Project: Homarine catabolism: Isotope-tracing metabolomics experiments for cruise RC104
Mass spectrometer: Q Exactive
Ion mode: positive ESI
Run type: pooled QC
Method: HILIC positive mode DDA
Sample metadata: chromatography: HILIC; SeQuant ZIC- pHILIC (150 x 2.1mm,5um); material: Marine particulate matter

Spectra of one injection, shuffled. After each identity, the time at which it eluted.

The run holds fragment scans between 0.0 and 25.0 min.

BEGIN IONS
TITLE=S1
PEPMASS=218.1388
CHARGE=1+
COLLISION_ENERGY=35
218.139 999 precursor
87.045 511 C4H7O2+
132.102 213 C6H14NO2+ loss of C4H6O2
114.092 90 C6H12NO+
189.969 47
184.777 27
89.926 25
78.924 21
END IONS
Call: Ion formula C10H20NO4+; adduct and structure open. Eluted at 11.4 min.

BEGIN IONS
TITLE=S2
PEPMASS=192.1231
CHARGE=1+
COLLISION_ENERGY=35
72.082 999 C4H10N+
135.044 844
123.012 226
58.066 153 C3H8N+
71.074 129
147.080 121
141.022 67
164.038 55
59.050 52 C3H7O+
173.977 46
87.040 46
105.112 42
162.145 41
END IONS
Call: Ion formula C8H18NO4+; adduct and structure open. Eluted at 11.0 min.

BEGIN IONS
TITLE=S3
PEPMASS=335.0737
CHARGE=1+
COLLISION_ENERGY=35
98.985 999 H4O4P+
173.021 250 C3H10O6P+
261.037 238 C6H14O9P+ loss of C3H6O2
335.074 194 precursor
109.029 193 C6H5O2+
216.142 115
81.034 112 C5H5O+
116.995 64
127.040 51 C6H7O3+
163.061 43 C6H11O5+
307.073 38
99.045 33
289.062 33
85.029 32
216.155 26
145.050 22
75.045 20
57.034 19
69.034 19
306.069 18
288.058 17
274.183 17
78.890 15
END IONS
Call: Ion C9H20O11P+, likely [M+H]+ of C9H19O11P; structure open. Likely class: Glycerophospholipids. Eluted at 13.4 min.
Candidates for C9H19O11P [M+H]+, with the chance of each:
- Glycerylphosphoinositol, O=P(O)(OCC(O)CO)OC1C(O)C(O)C(O)C(O)C1O (0.39)
- O=P(O)(OCC(O)CO)OC1OC(CO)C(O)C(O)C1O (0.04)
- O=P(O)(OC(CO)CO)OC1C(O)C(O)C(O)C(O)C1O (in silico) (0.03)
- other (0.54)

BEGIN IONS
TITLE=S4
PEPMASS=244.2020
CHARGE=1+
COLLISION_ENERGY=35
244.202 999 precursor
114.092 654 C6H12NO+
227.175 353
131.118 244 C6H15N2O+
100.113 121 C6H14N+
96.081 77 C6H10N+
226.108 71
198.113 51
69.071 41 C5H9+
79.869 26
85.869 24
END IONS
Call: Ion formula C12H26N3O2+; adduct and structure open. Eluted at 10.9 min.

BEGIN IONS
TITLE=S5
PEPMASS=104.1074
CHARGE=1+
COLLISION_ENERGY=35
104.107 999 precursor
60.082 150 C3H10N+ loss of C2H4O
86.061 12
58.066 12 C3H8N+ loss of C2H6O
73.065 9 C4H9O+ loss of CH5N
END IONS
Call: Ion formula C5H14NO+; adduct and structure open. Likely class: Organonitrogen compounds. Possibly formed in the source. Eluted at 11.4 min.

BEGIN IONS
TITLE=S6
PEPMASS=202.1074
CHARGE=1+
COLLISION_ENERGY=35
202.108 999 precursor
97.029 254 C5H5O2+
60.082 236 C3H10N+
143.034 227 C6H7O4+ loss of C3H9N
197.008 50
178.997 33
125.024 31 C6H5O3+ loss of C3H11NO
156.008 18
176.939 17
115.040 16 C5H7O3+ loss of C4H9NO
190.927 14
86.102 14
87.021 13
END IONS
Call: Ion formula C9H16NO4+; adduct and structure open. Eluted at 11.7 min.
Candidates, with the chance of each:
- [(2R,3R)-2,3-dicarboxycyclopropyl]methyl-trimethylazanium, C[N+](C)(C)CC1C(C(=O)[O-])C1C(=O)O as [M+H]+ (0.18)
- C[N+](C)(C)CCC(=CC(=O)O)C(=O)O as [M]+ (in silico) (0.04)
- other (0.78)

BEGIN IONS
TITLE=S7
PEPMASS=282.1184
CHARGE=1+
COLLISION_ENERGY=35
282.118 999 precursor
134.081 625 C5H12NO3+
144.066 588 C6H10NO3+
74.061 491 C3H8NO+
190.071 438 C7H12NO5+ loss of C3H8O3
130.050 317 C5H8NO3+
116.071 175 C5H10NO2+
162.076 129 C6H12NO4+
57.034 122 C3H5O+
103.039 74 C4H7O3+
98.060 71 C5H8NO+
56.050 62 C3H6N+
232.946 55
253.978 48
214.936 47
221.057 47
102.055 41 C4H8NO2+
229.917 33
209.968 32
235.924 22
277.003 22
255.962 20
130.167 19
258.940 19
55.018 18
260.981 18
235.994 18
END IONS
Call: Tentative composition C10H20NO8+. Eluted at 11.8 min.

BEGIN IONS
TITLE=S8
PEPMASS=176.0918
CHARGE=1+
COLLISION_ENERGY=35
130.086 999 C6H12NO2+ loss of CH2O2
176.092 795 precursor
158.081 233 C7H12NO3+ loss of H2O
84.081 112 C5H10N+ loss of C2H4O4
85.029 92 C4H5O2+ loss of C3H9NO2
112.076 47 C6H10NO+ loss of CH2O2 + H2O
117.055 30
170.940 27
87.045 26
76.929 25
131.034 25
60.082 25
58.066 13
149.024 12
END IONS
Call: Ion C7H14NO4+, likely [M+H]+ of C7H13NO4; structure open. Likely class: Carboxylic acids and derivatives. Eluted at 11.2 min.
Candidates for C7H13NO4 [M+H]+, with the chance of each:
- 2-(dimethylamino)pentanedioic acid, CN(C)C(CCC(=O)O)C(=O)O (0.19)
- 2-(ethylamino)pentanedioic acid, CCNC(CCC(=O)O)C(=O)O (0.03)
- other (0.78)

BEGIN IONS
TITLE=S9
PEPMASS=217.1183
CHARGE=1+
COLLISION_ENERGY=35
217.119 999 precursor
60.082 338 C3H10N+
144.000 111
170.940 95
161.026 89
142.997 86
188.942 80
96.053 68
113.024 67 C5H5O3+
155.070 67 C8H11O3+ loss of CH6N2O
95.050 66 C6H7O+
173.081 61 C8H13O4+ loss of CH4N2
130.050 57 C5H8NO3+ loss of C4H9NO
69.034 55 C4H5O+
211.958 55
160.023 44
188.951 41
129.055 29 C6H9O3+ loss of C3H8N2O
111.045 28 C6H7O2+
193.957 27
53.039 23 C4H5+
158.045 21 C6H8NO4+ loss of C3H9N
195.971 17
84.045 16 C4H6NO+
105.045 16 C6H5N2+
97.956 16
102.047 16
108.895 14
END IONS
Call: Ion formula C9H17N2O4+; adduct and structure open. This ion alone may not settle the call. Eluted at 11.2 min.
